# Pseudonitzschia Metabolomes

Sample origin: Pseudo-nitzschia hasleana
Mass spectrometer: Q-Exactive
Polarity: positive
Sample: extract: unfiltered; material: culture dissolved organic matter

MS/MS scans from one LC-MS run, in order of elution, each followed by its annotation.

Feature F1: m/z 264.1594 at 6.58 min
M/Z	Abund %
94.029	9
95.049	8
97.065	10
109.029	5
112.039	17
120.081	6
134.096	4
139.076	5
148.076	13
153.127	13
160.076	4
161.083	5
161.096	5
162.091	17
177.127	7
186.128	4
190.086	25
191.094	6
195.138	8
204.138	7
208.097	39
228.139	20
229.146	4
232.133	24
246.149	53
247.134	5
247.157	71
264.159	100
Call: The ion is C15H22NO3+. Estimated probability 1.00.
Peak assignments: 264.159 = precursor | 247.157 = C15H21NO2+• | 247.134 = C15H19O3+ loss of NH3 | 246.149 = C15H20NO2+ loss of H2O | 232.133 = C14H18NO2+ loss of CH4O | 228.139 = C15H18NO+ loss of 2 H2O | 208.097 = C11H14NO3+ loss of C4H8 | 204.138 = C13H18NO+ loss of C2H4O2 | 195.138 = C12H19O2+ loss of C3H3NO | 190.086 = C11H12NO2+ loss of C4H10O | 186.128 = C13H16N+ loss of C2H6O3 | 177.127 = C12H17O+ loss of C3H5NO2 | 162.091 = C10H12NO+ | 161.096 = C11H13O+ | 160.076 = C10H10NO+ | 153.127 = C10H17O+ | 148.076 = C9H10NO+ | 139.076 = C8H11O2+ | 134.096 = C9H12N+ | 120.081 = C8H10N+ | 112.039 = C5H6NO2+ | 109.029 = C6H5O2+ | 97.065 = C6H9O+ | 95.049 = C6H7O+ | 94.029 = C5H4NO+

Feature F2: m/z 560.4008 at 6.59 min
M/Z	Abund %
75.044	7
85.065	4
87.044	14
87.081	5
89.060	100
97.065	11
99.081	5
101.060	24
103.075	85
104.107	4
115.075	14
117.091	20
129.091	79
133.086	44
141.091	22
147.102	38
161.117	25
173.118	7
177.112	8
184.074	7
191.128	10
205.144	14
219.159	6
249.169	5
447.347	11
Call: C26H58NO11+; most likely C26H54O11 as [M+NH4]+. No structure assigned. Class: Organooxygen compounds. Estimated probability 0.94.
Peak assignments: 219.159 = C11H23O4+ | 205.144 = C10H21O4+ | 191.128 = C9H19O4+ | 177.112 = C8H17O4+ | 173.118 = C9H17O3+ | 161.117 = C8H17O3+ | 147.102 = C7H15O3+ | 141.091 = C8H13O2+ | 133.086 = C6H13O3+ | 129.091 = C7H13O2+ | 117.091 = C6H13O2+ | 115.075 = C6H11O2+ | 103.075 = C5H11O2+ | 101.060 = C5H9O2+ | 99.081 = C6H11O+ | 97.065 = C6H9O+ | 89.060 = C4H9O2+ | 87.081 = C5H11O+ | 87.044 = C4H7O2+ | 85.065 = C5H9O+ | 75.044 = C3H7O2+

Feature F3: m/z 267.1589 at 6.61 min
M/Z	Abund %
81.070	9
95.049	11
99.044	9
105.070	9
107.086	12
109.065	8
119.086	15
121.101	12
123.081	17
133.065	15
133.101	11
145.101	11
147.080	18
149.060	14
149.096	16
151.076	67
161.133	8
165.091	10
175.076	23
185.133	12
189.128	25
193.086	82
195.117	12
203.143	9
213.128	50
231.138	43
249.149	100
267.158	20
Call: The ion is C15H23O4+. Estimated probability 1.00.
Peak assignments: 267.158 = precursor | 249.149 = C15H21O3+ loss of H2O | 231.138 = C15H19O2+ loss of 2 H2O | 213.128 = C15H17O+ loss of 3 H2O | 203.143 = C14H19O+ loss of CH2O2 + H2O | 195.117 = C15H15+ loss of H8O4 | 193.086 = C11H13O3+ loss of C4H10O | 189.128 = C13H17O+ loss of C2H6O3 | 185.133 = C14H17+ loss of CH6O4 | 165.091 = C10H13O2+ | 161.133 = C12H17+ | 151.076 = C9H11O2+ | 149.096 = C10H13O+ | 149.060 = C9H9O2+ | 147.080 = C10H11O+ | 145.101 = C11H13+ | 133.101 = C10H13+ | 133.065 = C9H9O+ | 123.081 = C8H11O+ | 121.101 = C9H13+ | 119.086 = C9H11+ | 109.065 = C7H9O+ | 107.086 = C8H11+ | 105.070 = C8H9+ | 99.044 = C5H7O2+ | 95.049 = C6H7O+ | 81.070 = C6H9+

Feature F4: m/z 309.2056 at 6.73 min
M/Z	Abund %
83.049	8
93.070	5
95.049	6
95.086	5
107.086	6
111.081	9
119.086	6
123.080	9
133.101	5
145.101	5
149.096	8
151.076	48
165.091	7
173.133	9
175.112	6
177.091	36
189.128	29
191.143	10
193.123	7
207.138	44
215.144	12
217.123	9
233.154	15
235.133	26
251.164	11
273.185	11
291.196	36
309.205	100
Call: Tentative composition C18H29O4+. Another ion of the same compound would help confirm this. Estimated probability 0.87.
Peak assignments: 309.205 = precursor | 291.196 = C18H27O3+ loss of H2O | 273.185 = C18H25O2+ loss of 2 H2O | 251.164 = C15H23O3+ loss of C3H6O | 235.133 = C14H19O3+ loss of C4H10O | 233.154 = C15H21O2+ loss of C3H8O2 | 215.144 = C15H19O+ loss of C3H10O3 | 207.138 = C13H19O2+ | 193.123 = C12H17O2+ | 191.143 = C13H19O+ | 189.128 = C13H17O+ | 177.091 = C11H13O2+ | 175.112 = C12H15O+ | 173.133 = C13H17+ | 165.091 = C10H13O2+ | 151.076 = C9H11O2+ | 149.096 = C10H13O+ | 145.101 = C11H13+ | 133.101 = C10H13+ | 123.080 = C8H11O+ | 119.086 = C9H11+ | 111.081 = C7H11O+ | 107.086 = C8H11+ | 95.086 = C7H11+ | 95.049 = C6H7O+ | 93.070 = C7H9+ | 83.049 = C5H7O+

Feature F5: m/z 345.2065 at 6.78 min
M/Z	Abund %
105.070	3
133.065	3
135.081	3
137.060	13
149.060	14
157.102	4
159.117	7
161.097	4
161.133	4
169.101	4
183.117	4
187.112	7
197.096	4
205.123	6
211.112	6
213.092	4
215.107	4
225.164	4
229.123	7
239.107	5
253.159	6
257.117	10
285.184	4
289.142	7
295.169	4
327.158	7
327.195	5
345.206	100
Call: The ion is C21H29O4+. Estimated probability 0.99.
Peak assignments: 345.206 = precursor | 327.195 = C21H27O3+ loss of H2O | 295.169 = C20H23O2+ loss of CH6O2 | 257.117 = C16H17O3+ loss of C5H12O | 253.159 = C18H21O+ loss of C3H8O3 | 229.123 = C15H17O2+ | 225.164 = C17H21+ | 215.107 = C14H15O2+ | 213.092 = C14H13O2+ | 211.112 = C15H15O+ | 205.123 = C13H17O2+ | 197.096 = C14H13O+ | 187.112 = C13H15O+ | 183.117 = C14H15+ | 169.101 = C13H13+ | 161.133 = C12H17+ | 161.097 = C11H13O+ | 159.117 = C12H15+ | 157.102 = C12H13+ | 149.060 = C9H9O2+ | 137.060 = C8H9O2+ | 135.081 = C9H11O+ | 133.065 = C9H9O+ | 105.070 = C8H9+
